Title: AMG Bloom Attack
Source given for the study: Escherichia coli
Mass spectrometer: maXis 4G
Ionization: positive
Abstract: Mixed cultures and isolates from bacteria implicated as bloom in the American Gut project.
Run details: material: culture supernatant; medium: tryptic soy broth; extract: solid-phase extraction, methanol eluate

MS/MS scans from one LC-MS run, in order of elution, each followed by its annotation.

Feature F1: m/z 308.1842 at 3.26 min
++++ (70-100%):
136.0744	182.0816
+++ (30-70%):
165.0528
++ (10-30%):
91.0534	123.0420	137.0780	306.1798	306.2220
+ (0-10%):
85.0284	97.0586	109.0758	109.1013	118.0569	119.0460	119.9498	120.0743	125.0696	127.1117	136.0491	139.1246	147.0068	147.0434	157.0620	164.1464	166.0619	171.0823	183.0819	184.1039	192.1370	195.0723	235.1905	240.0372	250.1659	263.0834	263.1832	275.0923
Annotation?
Level 3: C17H25NO4 | [M+H]+ | Tyr-C8:0 or isomer | CCCCCCCC(=O)NC(Cc1ccc(O)cc1)C(=O)O. Belongs to Carboxylic acids and derivatives.
Peak formulas, by exact mass: 182.0816 C9H12NO3+; 165.0528 C9H9O3+; 147.0434 C9H7O2+; 136.0744 C8H10NO+; 127.1117 C8H15O+; 123.0420 C7H7O2+; 109.1013 C8H13+; 91.0534 C7H7+

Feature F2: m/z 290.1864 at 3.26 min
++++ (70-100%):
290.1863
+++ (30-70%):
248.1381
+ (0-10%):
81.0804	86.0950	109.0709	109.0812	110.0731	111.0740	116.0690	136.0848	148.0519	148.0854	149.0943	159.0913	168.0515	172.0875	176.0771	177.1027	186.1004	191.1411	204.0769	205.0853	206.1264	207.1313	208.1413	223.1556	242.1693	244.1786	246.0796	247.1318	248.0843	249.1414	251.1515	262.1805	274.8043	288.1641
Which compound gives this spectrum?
Ion formula C16H24N3O2+; adduct and structure open. Confidence 0.93.
Peak formulas, by exact mass: 290.1863 precursor; 248.1381 C13H18N3O2+ (C3H6 lost); 244.1786 C15H22N3+ (CH2O2 lost); 208.1413 C11H18N3O+ (C5H6O lost); 206.1264 C11H16N3O+ (C5H8O lost); 204.0769 C10H10N3O2+ (C6H14 lost); 159.0913 C10H11N2+; 149.0943 C10H13O+; 148.0854 C8H10N3+; 136.0848 C7H10N3+; 116.0690 C5H10NO2+; 86.0950 C5H12N+

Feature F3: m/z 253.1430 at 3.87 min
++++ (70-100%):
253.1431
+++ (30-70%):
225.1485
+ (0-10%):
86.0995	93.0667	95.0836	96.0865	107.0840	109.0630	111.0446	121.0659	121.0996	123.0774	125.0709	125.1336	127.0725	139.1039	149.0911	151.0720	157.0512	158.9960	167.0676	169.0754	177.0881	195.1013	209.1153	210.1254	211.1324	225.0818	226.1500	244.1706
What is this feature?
Likely formula C14H20O4 ([M+H]+, ion C14H21O4+). Confidence 0.93.
Peak formulas, by exact mass: 253.1431 precursor; 225.1485 C13H21O3+ (CO lost); 195.1013 C11H15O3+ (C3H6O lost)

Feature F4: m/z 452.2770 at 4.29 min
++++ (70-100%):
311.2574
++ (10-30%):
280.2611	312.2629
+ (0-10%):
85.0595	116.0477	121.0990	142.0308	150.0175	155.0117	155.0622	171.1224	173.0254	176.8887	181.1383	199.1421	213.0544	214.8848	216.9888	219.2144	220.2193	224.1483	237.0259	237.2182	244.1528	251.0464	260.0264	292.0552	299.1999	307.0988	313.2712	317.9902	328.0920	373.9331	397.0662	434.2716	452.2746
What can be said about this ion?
lysophosphatidylethanolamine; LPE 16:1; C21H42NO7P; [M+H]+. The chain is known only by its carbons and double bonds.
Peak formulas, by exact mass: 452.2746 precursor; 313.2712 C19H37O3+; 311.2574 C19H35O3+; 280.2611 C18H34NO+

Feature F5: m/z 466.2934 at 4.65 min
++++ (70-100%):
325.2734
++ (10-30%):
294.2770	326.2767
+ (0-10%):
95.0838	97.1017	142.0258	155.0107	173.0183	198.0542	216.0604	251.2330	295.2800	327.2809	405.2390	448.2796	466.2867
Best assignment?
[M+H]+ of LPE 17:1, C22H44NO7P (rule-based lipid annotation). The chain is known only by its carbons and double bonds.
Peak formulas, by exact mass: 466.2867 precursor; 325.2734 C20H37O3+; 294.2770 C19H36NO+; 216.0604 C5H15NO6P+

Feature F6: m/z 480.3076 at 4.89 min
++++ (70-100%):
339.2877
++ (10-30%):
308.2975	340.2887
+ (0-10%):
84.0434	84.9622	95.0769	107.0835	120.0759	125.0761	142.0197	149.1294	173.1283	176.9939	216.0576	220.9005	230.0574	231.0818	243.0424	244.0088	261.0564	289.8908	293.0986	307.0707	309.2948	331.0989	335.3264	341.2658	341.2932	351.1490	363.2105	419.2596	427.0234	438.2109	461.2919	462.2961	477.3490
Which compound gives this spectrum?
lysophosphatidylethanolamine; LPE 18:1; C23H46NO7P; [M+H]+.
Peak formulas, by exact mass: 462.2961 C23H45NO6P+ (H2O lost); 339.2877 C21H39O3+; 176.9939 C5H6O5P+

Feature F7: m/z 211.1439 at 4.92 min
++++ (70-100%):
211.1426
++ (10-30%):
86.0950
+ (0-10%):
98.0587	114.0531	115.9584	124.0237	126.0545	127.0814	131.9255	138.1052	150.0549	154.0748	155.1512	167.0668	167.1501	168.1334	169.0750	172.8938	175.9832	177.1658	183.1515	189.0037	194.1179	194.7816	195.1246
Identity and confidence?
Ion formula C11H19N2O2+; adduct and structure open. Confidence 0.90.
Structure candidates for C11H18N2O2 [M+H]+, most likely first: Cyclo(proline-leucine), CC(C)CC1NC(=O)C2CCCN2C1=O 0.10; CCCCC1NC(=O)C2CCCN2C1=O 0.07; something else 0.83
Peak formulas, by exact mass: 211.1426 precursor; 194.1179 C11H16NO2+ (NH3 lost); 126.0545 C6H8NO2+ (C5H11N lost); 114.0531 C5H8NO2+ (C6H11N lost); 98.0587 C5H8NO+; 86.0950 C5H12N+

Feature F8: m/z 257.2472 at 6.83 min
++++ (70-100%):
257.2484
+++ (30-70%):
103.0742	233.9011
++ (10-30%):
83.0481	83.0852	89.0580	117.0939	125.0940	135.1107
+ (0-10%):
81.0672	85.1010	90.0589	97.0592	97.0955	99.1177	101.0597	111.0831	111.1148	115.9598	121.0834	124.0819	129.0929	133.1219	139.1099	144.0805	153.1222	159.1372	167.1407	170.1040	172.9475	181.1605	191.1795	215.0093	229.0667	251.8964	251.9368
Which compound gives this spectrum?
Ion formula C16H33O2+; adduct and structure open. Confidence 0.98.
Structure candidates for C16H32O2 [M+H]+, most likely first: Methyl pentadecanoate, CCCCCCCCCCCCCCC(=O)OC 0.25; Ethyl myristate, CCCCCCCCCCCCCC(=O)OCC 0.09; something else 0.66
Peak formulas, by exact mass: 257.2484 precursor; 191.1795 C14H23+ (C2H10O2 lost); 159.1372 C9H19O2+ (C7H14 lost); 139.1099 C9H15O+; 133.1219 C7H17O2+; 125.0940 C8H13O+; 111.1148 C8H15+; 103.0742 C5H11O2+; 101.0597 C5H9O2+; 99.1177 C7H15+; 85.1010 C6H13+; 83.0852 C6H11+; 83.0481 C5H7O+

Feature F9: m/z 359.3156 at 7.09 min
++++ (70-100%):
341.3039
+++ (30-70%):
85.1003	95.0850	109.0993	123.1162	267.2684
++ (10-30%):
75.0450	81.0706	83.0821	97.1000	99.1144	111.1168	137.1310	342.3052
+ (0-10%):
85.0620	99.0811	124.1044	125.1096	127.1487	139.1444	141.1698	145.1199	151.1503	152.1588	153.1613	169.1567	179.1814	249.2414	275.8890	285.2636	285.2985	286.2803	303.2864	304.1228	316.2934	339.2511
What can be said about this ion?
Tentative: MG 18:0 (C21H42O4, [M+H]+). (monoacylglycerol).
Peak formulas, by exact mass: 341.3039 C21H41O3+ (H2O lost); 267.2684 C18H35O+ (C3H8O3 lost); 137.1310 C10H17+; 123.1162 C9H15+; 111.1168 C8H15+; 109.0993 C8H13+; 99.0811 C6H11O+; 97.1000 C7H13+; 95.0850 C7H11+; 85.1003 C6H13+; 81.0706 C6H9+; 75.0450 C3H7O2+

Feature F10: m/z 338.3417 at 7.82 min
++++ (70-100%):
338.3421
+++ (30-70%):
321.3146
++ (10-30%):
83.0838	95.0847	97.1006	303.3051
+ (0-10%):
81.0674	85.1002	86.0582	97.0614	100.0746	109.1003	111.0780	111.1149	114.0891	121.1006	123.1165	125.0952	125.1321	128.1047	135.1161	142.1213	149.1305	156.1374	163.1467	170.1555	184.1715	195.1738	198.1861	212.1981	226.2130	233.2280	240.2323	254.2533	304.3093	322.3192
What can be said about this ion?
C22H43NO, seen as [M+H]+: FA 22:1 amide. The chain is known only by its carbons and double bonds. Belongs to fatty acid amide.
Peak formulas, by exact mass: 338.3421 precursor; 321.3146 C22H41O+ (NH3 lost); 303.3051 C22H39+ (H2O + NH3 lost); 240.2323 C15H30NO+ (C7H14 lost); 226.2130 C14H28NO+; 212.1981 C13H26NO+; 198.1861 C12H24NO+; 195.1738 C13H23O+; 163.1467 C12H19+; 156.1374 C9H18NO+; 149.1305 C11H17+; 142.1213 C8H16NO+; 135.1161 C10H15+; 128.1047 C7H14NO+; 125.1321 C9H17+; 125.0952 C8H13O+; 123.1165 C9H15+; 121.1006 C9H13+; 114.0891 C6H12NO+; 111.1149 C8H15+; 109.1003 C8H13+; 100.0746 C5H10NO+; 97.1006 C7H13+; 95.0847 C7H11+; 86.0582 C4H8NO+; 85.1002 C6H13+; 83.0838 C6H11+

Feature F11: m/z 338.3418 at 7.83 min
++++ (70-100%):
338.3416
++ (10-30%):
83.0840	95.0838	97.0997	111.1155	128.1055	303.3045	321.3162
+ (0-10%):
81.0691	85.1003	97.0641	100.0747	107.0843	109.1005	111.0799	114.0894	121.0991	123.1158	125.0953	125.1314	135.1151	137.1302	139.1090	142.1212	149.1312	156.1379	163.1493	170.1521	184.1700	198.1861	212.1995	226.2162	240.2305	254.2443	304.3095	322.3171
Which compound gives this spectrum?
C22H43NO, seen as [M+H]+: FA 22:1 amide. Class: fatty acid amide.
Peak formulas, by exact mass: 338.3416 precursor; 321.3162 C22H41O+ (NH3 lost); 303.3045 C22H39+ (H2O + NH3 lost); 254.2443 C16H32NO+ (C6H12 lost); 240.2305 C15H30NO+ (C7H14 lost); 226.2162 C14H28NO+; 212.1995 C13H26NO+; 198.1861 C12H24NO+; 184.1700 C11H22NO+; 170.1521 C10H20NO+; 156.1379 C9H18NO+; 149.1312 C11H17+; 142.1212 C8H16NO+; 137.1302 C10H17+; 135.1151 C10H15+; 128.1055 C7H14NO+; 125.1314 C9H17+; 125.0953 C8H13O+; 123.1158 C9H15+; 121.0991 C9H13+; 114.0894 C6H12NO+; 111.1155 C8H15+; 111.0799 C7H11O+; 109.1005 C8H13+; 107.0843 C8H11+; 100.0747 C5H10NO+; 97.0997 C7H13+; 97.0641 C6H9O+; 95.0838 C7H11+; 85.1003 C6H13+; 83.0840 C6H11+; 81.0691 C6H9+

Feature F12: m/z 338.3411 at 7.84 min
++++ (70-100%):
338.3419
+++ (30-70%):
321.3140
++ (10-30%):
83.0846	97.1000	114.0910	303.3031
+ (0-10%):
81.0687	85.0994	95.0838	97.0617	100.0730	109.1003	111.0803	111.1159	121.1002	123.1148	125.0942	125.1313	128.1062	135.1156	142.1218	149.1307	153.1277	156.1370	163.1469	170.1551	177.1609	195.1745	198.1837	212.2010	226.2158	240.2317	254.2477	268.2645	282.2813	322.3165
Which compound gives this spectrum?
FA 22:1 amide, C22H43NO, [M+H]+ (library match). (fatty acid amide).
Peak formulas, by exact mass: 338.3419 precursor; 321.3140 C22H41O+ (NH3 lost); 303.3031 C22H39+ (H2O + NH3 lost); 268.2645 C17H34NO+ (C5H10 lost); 254.2477 C16H32NO+ (C6H12 lost); 240.2317 C15H30NO+ (C7H14 lost); 226.2158 C14H28NO+; 212.2010 C13H26NO+; 198.1837 C12H24NO+; 195.1745 C13H23O+; 163.1469 C12H19+; 156.1370 C9H18NO+; 153.1277 C10H17O+; 149.1307 C11H17+; 142.1218 C8H16NO+; 135.1156 C10H15+; 128.1062 C7H14NO+; 125.1313 C9H17+; 125.0942 C8H13O+; 123.1148 C9H15+; 121.1002 C9H13+; 114.0910 C6H12NO+; 111.1159 C8H15+; 111.0803 C7H11O+; 109.1003 C8H13+; 97.1000 C7H13+; 95.0838 C7H11+; 85.0994 C6H13+; 83.0846 C6H11+; 81.0687 C6H9+

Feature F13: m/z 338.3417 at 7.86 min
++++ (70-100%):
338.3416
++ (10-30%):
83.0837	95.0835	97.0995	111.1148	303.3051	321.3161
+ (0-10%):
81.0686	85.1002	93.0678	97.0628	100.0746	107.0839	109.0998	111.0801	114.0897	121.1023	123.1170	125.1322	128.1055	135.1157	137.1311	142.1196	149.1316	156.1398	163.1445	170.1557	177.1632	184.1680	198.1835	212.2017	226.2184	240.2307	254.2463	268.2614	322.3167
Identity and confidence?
[M+H]+ of FA 22:1 amide, C22H43NO; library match, given at the level the spectrum supports. Belongs to fatty acid amide.
Peak formulas, by exact mass: 338.3416 precursor; 321.3161 C22H41O+ (NH3 lost); 303.3051 C22H39+ (H2O + NH3 lost); 268.2614 C17H34NO+ (C5H10 lost); 254.2463 C16H32NO+ (C6H12 lost); 240.2307 C15H30NO+ (C7H14 lost); 212.2017 C13H26NO+; 198.1835 C12H24NO+; 184.1680 C11H22NO+; 177.1632 C13H21+; 149.1316 C11H17+; 137.1311 C10H17+; 135.1157 C10H15+; 128.1055 C7H14NO+; 125.1322 C9H17+; 123.1170 C9H15+; 114.0897 C6H12NO+; 111.1148 C8H15+; 111.0801 C7H11O+; 109.0998 C8H13+; 107.0839 C8H11+; 100.0746 C5H10NO+; 97.0995 C7H13+; 97.0628 C6H9O+; 95.0835 C7H11+; 93.0678 C7H9+; 85.1002 C6H13+; 83.0837 C6H11+; 81.0686 C6H9+
